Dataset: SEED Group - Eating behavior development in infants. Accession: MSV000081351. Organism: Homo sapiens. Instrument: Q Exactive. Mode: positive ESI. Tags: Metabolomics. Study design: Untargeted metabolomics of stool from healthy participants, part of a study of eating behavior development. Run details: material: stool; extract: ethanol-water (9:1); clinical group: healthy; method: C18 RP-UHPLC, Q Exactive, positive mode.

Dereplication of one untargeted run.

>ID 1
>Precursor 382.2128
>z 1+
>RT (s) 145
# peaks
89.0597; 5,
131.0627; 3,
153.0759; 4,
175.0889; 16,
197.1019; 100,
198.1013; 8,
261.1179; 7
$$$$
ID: Unassigned.

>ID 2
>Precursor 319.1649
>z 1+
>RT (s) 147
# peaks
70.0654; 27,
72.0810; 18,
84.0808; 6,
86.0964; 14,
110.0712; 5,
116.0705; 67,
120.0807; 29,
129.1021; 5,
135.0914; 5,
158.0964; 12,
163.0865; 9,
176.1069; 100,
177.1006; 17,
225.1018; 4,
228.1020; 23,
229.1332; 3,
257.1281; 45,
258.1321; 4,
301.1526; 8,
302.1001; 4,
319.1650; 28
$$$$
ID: Ion C17H23N2O4+; neutral C17H22N2O4, RDBE 8; structure open.
Peaks:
319.1650 = C17H23N2O4+ precursor
257.1281 = C15H17N2O2+ (loss of C2H6O2)
228.1020 = C14H14NO2+ (loss of C3H9NO2)
176.1069 = C11H14NO+ (loss of C6H9NO3)
163.0865 = C9H11N2O+ (loss of C8H12O3)
158.0964 = C11H12N+ (loss of C6H11NO4)
135.0914 = C8H11N2+ (loss of C9H12O4)
129.1021 = C6H13N2O+ (loss of C11H10O3)
120.0807 = C8H10N+ (loss of C9H13NO4)
116.0705 = C5H10NO2+
86.0964 = C5H12N+
84.0808 = C5H10N+
72.0810 = C4H10N+
70.0654 = C4H8N+

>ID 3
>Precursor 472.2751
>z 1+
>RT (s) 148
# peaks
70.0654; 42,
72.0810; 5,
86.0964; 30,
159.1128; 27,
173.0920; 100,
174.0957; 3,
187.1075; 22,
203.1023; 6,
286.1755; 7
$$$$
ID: Ion C21H38N5O7+, likely [M+H]+ of C21H37N5O7; structure open. Confidence 0.99.
Peaks:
286.1755 = C13H24N3O4+ (loss of C8H14N2O3)
203.1023 = C8H15N2O4+
187.1075 = C8H15N2O3+
173.0920 = C7H13N2O3+
159.1128 = C7H15N2O2+
86.0964 = C5H12N+
72.0810 = C4H10N+
70.0654 = C4H8N+

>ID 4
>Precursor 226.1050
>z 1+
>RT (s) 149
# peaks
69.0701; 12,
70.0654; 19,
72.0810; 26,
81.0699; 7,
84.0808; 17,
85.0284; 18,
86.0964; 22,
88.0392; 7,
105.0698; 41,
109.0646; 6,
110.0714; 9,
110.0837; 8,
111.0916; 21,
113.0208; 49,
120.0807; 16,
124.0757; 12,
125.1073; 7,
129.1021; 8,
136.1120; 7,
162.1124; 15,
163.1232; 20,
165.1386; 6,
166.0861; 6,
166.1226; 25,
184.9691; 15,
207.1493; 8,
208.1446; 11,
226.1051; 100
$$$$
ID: Ion C9H17NNaO4+, likely [M+Na]+ of C9H17NO4; structure open. Class: Carboxylic acids and derivatives. This ion alone may not settle the call. Confidence 0.91.
Peaks:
226.1051 = C9H17NNaO4+ precursor
166.0861 = C9H12NO2+ (loss of H5NaO2)
162.1124 = C7H16NO3+ (loss of C2HNaO)
124.0757 = C7H10NO+ (loss of C2H7NaO3)
120.0807 = C8H10N+ (loss of CH7NaO4)
113.0208 = C3H6NaO3+ (loss of C6H11NO)
109.0646 = C7H9O+ (loss of C2H8NNaO3)
105.0698 = C8H9+ (loss of CH8NNaO4)
88.0392 = C3H6NO2+ (loss of C6H11NaO2)
86.0964 = C5H12N+ (loss of C4H5NaO4)
85.0284 = C4H5O2+ (loss of C5H12NNaO2)
84.0808 = C5H10N+ (loss of C4H7NaO4)
81.0699 = C6H9+ (loss of C3H8NNaO4)
72.0810 = C4H10N+ (loss of C5H7NaO4)
70.0654 = C4H8N+ (loss of C5H9NaO4)
69.0701 = C5H9+ (loss of C4H8NNaO4)

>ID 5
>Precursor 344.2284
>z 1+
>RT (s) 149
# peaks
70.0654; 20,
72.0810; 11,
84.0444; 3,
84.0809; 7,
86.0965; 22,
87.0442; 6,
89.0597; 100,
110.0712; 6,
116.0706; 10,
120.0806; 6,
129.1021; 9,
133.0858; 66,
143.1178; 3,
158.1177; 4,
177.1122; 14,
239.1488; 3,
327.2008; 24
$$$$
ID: Composition C14H34NO8+; not identified further. Class: Organooxygen compounds. Confidence 1.00.
Peaks:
327.2008 = C14H31O8+ (loss of NH3)
177.1122 = C8H17O4+ (loss of C6H17NO4)
89.0597 = C4H9O2+
87.0442 = C4H7O2+

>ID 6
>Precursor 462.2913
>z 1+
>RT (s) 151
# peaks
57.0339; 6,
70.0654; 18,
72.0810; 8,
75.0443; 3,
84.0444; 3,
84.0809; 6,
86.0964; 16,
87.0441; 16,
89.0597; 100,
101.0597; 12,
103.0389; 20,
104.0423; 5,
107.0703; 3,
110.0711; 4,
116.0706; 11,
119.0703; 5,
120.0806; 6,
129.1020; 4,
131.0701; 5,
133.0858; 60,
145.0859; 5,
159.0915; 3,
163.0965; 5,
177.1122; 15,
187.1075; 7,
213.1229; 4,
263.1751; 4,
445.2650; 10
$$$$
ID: Ion C19H44NO11+, likely [M+NH4]+ of C19H40O11; structure open. Confidence 0.97.
Peaks:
445.2650 = C19H41O11+ (loss of NH3)
177.1122 = C8H17O4+
163.0965 = C7H15O4+
145.0859 = C7H13O3+
131.0701 = C6H11O3+
119.0703 = C5H11O3+
103.0389 = C4H7O3+
101.0597 = C5H9O2+
89.0597 = C4H9O2+
87.0441 = C4H7O2+
57.0339 = C3H5O+

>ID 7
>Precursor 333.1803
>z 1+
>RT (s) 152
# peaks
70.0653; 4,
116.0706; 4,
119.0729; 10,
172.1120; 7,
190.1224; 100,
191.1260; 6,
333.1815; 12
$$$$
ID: Ion C18H25N2O4+, likely [M+H]+ of C18H24N2O4; structure open. Class: Carboxylic acids and derivatives. Confidence 0.98.
Peaks:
333.1815 = C18H25N2O4+ precursor
190.1224 = C12H16NO+ (loss of C6H9NO3)
172.1120 = C12H14N+ (loss of C6H11NO4)
119.0729 = C8H9N+•
70.0653 = C4H8N+

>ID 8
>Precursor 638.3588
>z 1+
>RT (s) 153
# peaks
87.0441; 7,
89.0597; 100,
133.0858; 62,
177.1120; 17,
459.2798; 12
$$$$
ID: Ion C26H56NO16+, likely [M+NH4]+ of C26H52O16; structure open. Class: Organooxygen compounds. Confidence 0.97.
Peaks:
459.2798 = C20H43O11+ (loss of C6H13NO5)
177.1120 = C8H17O4+
89.0597 = C4H9O2+
87.0441 = C4H7O2+
Chance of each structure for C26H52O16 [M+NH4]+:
OCCOCCOCCOCCOCCOCCOCCOCCOCCOCCOC1OC(CO)C(O)C(O)C1O (in silico) 0.18
OCCOCCOCCOCCOCCOCCOCCOCCOCCOCCOCC1OC(O)C(O)C(O)C1O 0.04
not listed 0.78

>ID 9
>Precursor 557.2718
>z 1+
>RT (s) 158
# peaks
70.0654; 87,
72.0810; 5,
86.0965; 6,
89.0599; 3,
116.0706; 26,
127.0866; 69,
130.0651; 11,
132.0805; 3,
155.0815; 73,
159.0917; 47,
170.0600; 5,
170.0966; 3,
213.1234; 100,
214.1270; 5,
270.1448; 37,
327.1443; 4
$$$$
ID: Ion C27H37N6O7+, likely [M+H]+ of C27H36N6O7; structure open. Class: Polypeptides. Confidence 0.99.
Peaks:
270.1448 = C12H20N3O4+
213.1234 = C10H17N2O3+
170.0600 = C11H8NO+
159.0917 = C10H11N2+
155.0815 = C7H11N2O2+
130.0651 = C9H8N+
127.0866 = C6H11N2O+
116.0706 = C5H10NO2+
86.0965 = C5H12N+
72.0810 = C4H10N+
70.0654 = C4H8N+
Chance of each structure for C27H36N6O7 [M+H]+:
CC(O)C(NC(=O)C(N)Cc1c[nH]c2ccccc12)C(=O)NCC(=O)N1CCCC1C(=O)N1CCCC1C(=O)O (in silico) 0.22
not listed 0.78

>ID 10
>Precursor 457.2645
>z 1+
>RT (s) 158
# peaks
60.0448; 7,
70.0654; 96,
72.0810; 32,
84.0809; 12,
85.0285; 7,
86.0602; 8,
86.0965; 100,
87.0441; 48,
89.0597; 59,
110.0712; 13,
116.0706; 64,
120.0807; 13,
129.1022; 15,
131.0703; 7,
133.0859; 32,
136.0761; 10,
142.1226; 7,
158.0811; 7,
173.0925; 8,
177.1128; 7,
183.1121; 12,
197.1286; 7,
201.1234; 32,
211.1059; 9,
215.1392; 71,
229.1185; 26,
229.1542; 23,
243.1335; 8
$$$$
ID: Ion C21H37N4O7+, likely [M+H]+ of C21H36N4O7; structure open. Confidence 0.94.
Peaks:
243.1335 = C11H19N2O4+
229.1542 = C11H21N2O3+
229.1185 = C10H17N2O4+
215.1392 = C10H19N2O3+
201.1234 = C9H17N2O3+
197.1286 = C10H17N2O2+
183.1121 = C9H15N2O2+
173.0925 = C7H13N2O3+
158.0811 = C7H12NO3+
142.1226 = C8H16NO+
136.0761 = C8H10NO+
131.0703 = C6H11O3+
129.1022 = C6H13N2O+
120.0807 = C8H10N+
116.0706 = C5H10NO2+
110.0712 = C5H8N3+
89.0597 = C4H9O2+
87.0441 = C4H7O2+
86.0965 = C5H12N+
86.0602 = C4H8NO+
85.0285 = C4H5O2+
84.0809 = C5H10N+
72.0810 = C4H10N+
70.0654 = C4H8N+
60.0448 = C2H6NO+

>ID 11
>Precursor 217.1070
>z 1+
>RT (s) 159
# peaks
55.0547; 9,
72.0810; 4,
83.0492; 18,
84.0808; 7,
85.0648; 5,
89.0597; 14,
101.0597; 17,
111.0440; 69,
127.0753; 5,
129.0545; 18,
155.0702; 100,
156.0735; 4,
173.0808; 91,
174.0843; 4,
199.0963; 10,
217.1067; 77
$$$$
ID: Composition C10H17O5+; not identified further. Confidence 0.99.
Peaks:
217.1067 = C10H17O5+ precursor
199.0963 = C10H15O4+ (loss of H2O)
173.0808 = C8H13O4+ (loss of C2H4O)
155.0702 = C8H11O3+ (loss of C2H6O2)
129.0545 = C6H9O3+ (loss of C4H8O2)
127.0753 = C7H11O2+ (loss of C3H6O3)
111.0440 = C6H7O2+ (loss of C4H10O3)
101.0597 = C5H9O2+ (loss of C5H8O3)
89.0597 = C4H9O2+ (loss of C6H8O3)
85.0648 = C5H9O+ (loss of C5H8O4)
83.0492 = C5H7O+ (loss of C5H10O4)
55.0547 = C4H7+ (loss of C6H10O5)

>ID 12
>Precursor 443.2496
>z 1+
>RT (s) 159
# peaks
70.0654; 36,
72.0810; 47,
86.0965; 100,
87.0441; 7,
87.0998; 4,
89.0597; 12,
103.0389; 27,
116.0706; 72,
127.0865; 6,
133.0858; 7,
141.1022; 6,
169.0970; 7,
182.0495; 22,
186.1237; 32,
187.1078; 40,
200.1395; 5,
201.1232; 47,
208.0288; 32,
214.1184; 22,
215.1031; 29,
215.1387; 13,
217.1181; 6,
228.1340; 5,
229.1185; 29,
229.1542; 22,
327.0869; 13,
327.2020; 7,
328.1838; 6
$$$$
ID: Ion C20H35N4O7+, likely [M+H]+ of C20H34N4O7; structure open. Confidence 0.95.
Peaks:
327.2020 = C15H27N4O4+ (loss of C5H8O3)
229.1542 = C11H21N2O3+
229.1185 = C10H17N2O4+
228.1340 = C10H18N3O3+
217.1181 = C9H17N2O4+
215.1387 = C10H19N2O3+
215.1031 = C9H15N2O4+
214.1184 = C9H16N3O3+
201.1232 = C9H17N2O3+
200.1395 = C9H18N3O2+
187.1078 = C8H15N2O3+
186.1237 = C8H16N3O2+
169.0970 = C8H13N2O2+
141.1022 = C7H13N2O+
127.0865 = C6H11N2O+
116.0706 = C5H10NO2+
103.0389 = C4H7O3+
89.0597 = C4H9O2+
87.0441 = C4H7O2+
86.0965 = C5H12N+
72.0810 = C4H10N+
70.0654 = C4H8N+

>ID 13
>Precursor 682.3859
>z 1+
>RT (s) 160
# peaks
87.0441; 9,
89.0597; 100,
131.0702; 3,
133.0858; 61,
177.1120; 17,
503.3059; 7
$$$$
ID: Ion C28H60NO17+, likely [M+NH4]+ of C28H56O17; structure open. Class: Organooxygen compounds. Confidence 0.94.
Peaks:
503.3059 = C22H47O12+ (loss of C6H13NO5)
177.1120 = C8H17O4+
89.0597 = C4H9O2+
87.0441 = C4H7O2+
Chance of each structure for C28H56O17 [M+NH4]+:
OCCOCCOCCOCCOCCOCCOCCOCCOCCOCCOCCOC1OC(CO)C(O)C(O)C1O (in silico) 0.16
not listed 0.84

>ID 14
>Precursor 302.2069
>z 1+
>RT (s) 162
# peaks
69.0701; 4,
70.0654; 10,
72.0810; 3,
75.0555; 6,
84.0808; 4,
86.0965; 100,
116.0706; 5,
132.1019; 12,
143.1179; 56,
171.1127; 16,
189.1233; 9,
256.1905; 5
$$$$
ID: Ion C14H28N3O4+, likely [M+H]+ of C14H27N3O4; structure open. Confidence 0.99.
Peaks:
189.1233 = C8H17N2O3+ (loss of C6H11NO)
171.1127 = C8H15N2O2+ (loss of C6H13NO2)
143.1179 = C7H15N2O+ (loss of C7H13NO3)
132.1019 = C6H14NO2+ (loss of C8H14N2O2)
116.0706 = C5H10NO2+ (loss of C9H18N2O2)
86.0965 = C5H12N+
84.0808 = C5H10N+
75.0555 = C2H7N2O+
70.0654 = C4H8N+

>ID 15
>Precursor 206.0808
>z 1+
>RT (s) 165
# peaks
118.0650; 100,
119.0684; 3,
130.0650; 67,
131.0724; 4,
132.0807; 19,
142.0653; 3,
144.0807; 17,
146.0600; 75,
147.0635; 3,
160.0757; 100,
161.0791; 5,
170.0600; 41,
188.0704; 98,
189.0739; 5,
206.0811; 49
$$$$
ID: C11H11NO3, seen as [M+H]+. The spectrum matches Indolelactic acid, O=C(O)C(O)Cc1c[nH]c2ccccc12 (MSI level 2). Isomers are not excluded. (Organoheterocyclic compounds > Indoles and derivatives).
Peaks:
206.0811 = C11H12NO3+ precursor
188.0704 = C11H10NO2+ (loss of H2O)
170.0600 = C11H8NO+ (loss of 2 H2O)
160.0757 = C10H10NO+ (loss of CH2O2)
146.0600 = C9H8NO+ (loss of C2H4O2)
144.0807 = C10H10N+ (loss of CH2O3)
142.0653 = C10H8N+ (loss of CH2O2 + H2O)
132.0807 = C9H10N+ (*Cc1c[nH]c2ccccc12)
130.0650 = C9H8N+ indolylmethyl (quinolinium)
118.0650 = C8H8N+ (*c1c[nH]c2ccccc12)

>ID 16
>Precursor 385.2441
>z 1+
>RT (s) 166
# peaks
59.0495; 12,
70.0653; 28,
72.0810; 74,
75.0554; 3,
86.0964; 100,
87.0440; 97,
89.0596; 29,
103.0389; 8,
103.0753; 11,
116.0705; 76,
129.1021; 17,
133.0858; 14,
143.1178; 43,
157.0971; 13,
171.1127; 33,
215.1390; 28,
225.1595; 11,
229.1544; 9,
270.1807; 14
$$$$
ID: Ion C18H33N4O5+, likely [M+H]+ of C18H32N4O5; structure open. Confidence 0.96.
Peaks:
270.1807 = C13H24N3O3+ (loss of C5H9NO2)
229.1544 = C11H21N2O3+ (loss of C7H12N2O2)
225.1595 = C12H21N2O2+ (loss of C6H12N2O3)
215.1390 = C10H19N2O3+ (loss of C8H14N2O2)
171.1127 = C8H15N2O2+
157.0971 = C7H13N2O2+
143.1178 = C7H15N2O+
129.1021 = C6H13N2O+
116.0705 = C5H10NO2+
103.0753 = C5H11O2+
103.0389 = C4H7O3+
87.0440 = C4H7O2+
86.0964 = C5H12N+
72.0810 = C4H10N+
70.0653 = C4H8N+
59.0495 = C3H7O+

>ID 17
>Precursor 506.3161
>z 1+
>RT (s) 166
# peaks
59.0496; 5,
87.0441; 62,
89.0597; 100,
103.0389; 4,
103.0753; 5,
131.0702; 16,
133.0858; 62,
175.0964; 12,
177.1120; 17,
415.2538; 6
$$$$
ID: Ion C21H48NO12+, likely [M+NH4]+ of C21H44O12; structure open. Class: Organooxygen compounds. Confidence 0.96.
Peaks:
415.2538 = C18H39O10+ (loss of C3H9NO2)
177.1120 = C8H17O4+
175.0964 = C8H15O4+
131.0702 = C6H11O3+
103.0753 = C5H11O2+
103.0389 = C4H7O3+
89.0597 = C4H9O2+
87.0441 = C4H7O2+
59.0496 = C3H7O+

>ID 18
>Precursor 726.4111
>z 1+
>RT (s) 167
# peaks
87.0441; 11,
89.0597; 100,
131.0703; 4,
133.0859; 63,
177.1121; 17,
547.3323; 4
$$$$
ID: Ion C30H64NO18+, likely [M+NH4]+ of C30H60O18; structure open. Class: Organooxygen compounds. Confidence 0.91.
Peaks:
547.3323 = C24H51O13+ (loss of C6H13NO5)
177.1121 = C8H17O4+
89.0597 = C4H9O2+
87.0441 = C4H7O2+
Chance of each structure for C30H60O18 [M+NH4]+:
OCCOCCOCCOCCOCCOCCOCCOCCOCCOCCOCCOCCOC1OC(CO)C(O)C(O)C1O (in silico) 0.18
not listed 0.82

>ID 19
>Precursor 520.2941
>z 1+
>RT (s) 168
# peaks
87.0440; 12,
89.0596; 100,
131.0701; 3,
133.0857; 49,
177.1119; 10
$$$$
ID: Ion C21H46NO13+, likely [M+NH4]+ of C21H42O13; structure open. Confidence 0.95.
Peaks:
177.1119 = C8H17O4+
89.0596 = C4H9O2+
87.0440 = C4H7O2+

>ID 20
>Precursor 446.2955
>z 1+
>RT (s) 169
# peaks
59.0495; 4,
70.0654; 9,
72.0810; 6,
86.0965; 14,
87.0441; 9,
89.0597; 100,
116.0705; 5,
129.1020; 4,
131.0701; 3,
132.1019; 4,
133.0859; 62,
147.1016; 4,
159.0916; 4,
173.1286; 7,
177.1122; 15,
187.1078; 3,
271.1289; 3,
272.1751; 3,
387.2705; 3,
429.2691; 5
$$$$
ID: Ion C19H44NO10+, likely [M+NH4]+ of C19H40O10; structure open. Class: Organooxygen compounds. Confidence 0.95.
Peaks:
429.2691 = C19H41O10+ (loss of NH3)
177.1122 = C8H17O4+
147.1016 = C7H15O3+
89.0597 = C4H9O2+
87.0441 = C4H7O2+
Chance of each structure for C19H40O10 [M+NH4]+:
nonaethylene glycol monomethyl ether, COCCOCCOCCOCCOCCOCCOCCOCCOCCO 0.30
OCCOCCOCCCOCCOCCOCCOCCOCCOCCO (in silico) 0.03
not listed 0.67

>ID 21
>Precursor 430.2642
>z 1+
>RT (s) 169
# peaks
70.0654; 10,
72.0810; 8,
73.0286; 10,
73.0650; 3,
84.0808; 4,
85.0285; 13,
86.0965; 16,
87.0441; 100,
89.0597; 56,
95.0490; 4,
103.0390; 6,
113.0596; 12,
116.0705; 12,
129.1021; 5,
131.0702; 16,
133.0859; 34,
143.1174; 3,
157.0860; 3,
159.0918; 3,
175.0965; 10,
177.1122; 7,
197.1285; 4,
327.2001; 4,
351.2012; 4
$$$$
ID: Ion C18H40NO10+, likely [M+NH4]+ of C18H36O10; structure open. Confidence 0.90.
Peaks:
177.1122 = C8H17O4+
175.0965 = C8H15O4+
131.0702 = C6H11O3+
113.0596 = C6H9O2+
103.0390 = C4H7O3+
89.0597 = C4H9O2+
87.0441 = C4H7O2+
85.0285 = C4H5O2+
73.0286 = C3H5O2+
Chance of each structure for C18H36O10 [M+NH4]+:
CC(=O)OCCOCCOCCOCCOCCOCCOCCOCCO (in silico) 0.19
OCCOCCOCCOC=COCCOCCOCCOCCOCCO 0.04
not listed 0.77

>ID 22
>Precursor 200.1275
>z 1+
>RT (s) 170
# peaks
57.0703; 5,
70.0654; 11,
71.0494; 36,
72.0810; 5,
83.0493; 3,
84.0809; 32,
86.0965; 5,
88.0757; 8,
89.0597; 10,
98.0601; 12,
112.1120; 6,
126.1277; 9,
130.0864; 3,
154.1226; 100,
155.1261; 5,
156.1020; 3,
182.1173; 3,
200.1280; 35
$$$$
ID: Composition C10H18NO3+; not identified further. Confidence 1.00.
Peaks:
200.1280 = C10H18NO3+ precursor
154.1226 = C9H16NO+ (loss of CH2O2)
126.1277 = C8H16N+ (loss of C2H2O3)
112.1120 = C7H14N+ (loss of C3H4O3)
98.0601 = C5H8NO+ (loss of C5H10O2)
89.0597 = C4H9O2+ (loss of C6H9NO)
88.0757 = C4H10NO+ (loss of C6H8O2)
86.0965 = C5H12N+ (loss of C5H6O3)
84.0809 = C5H10N+ (loss of C5H8O3)
72.0810 = C4H10N+ (loss of C6H8O3)
71.0494 = C4H7O+ (loss of C6H11NO2)
70.0654 = C4H8N+ (loss of C6H10O3)
57.0703 = C4H9+ (loss of C6H9NO3)
Chance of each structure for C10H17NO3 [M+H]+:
CC(C)CC1=NC(C)(C(C)O)OC1=O 0.16
not listed 0.84
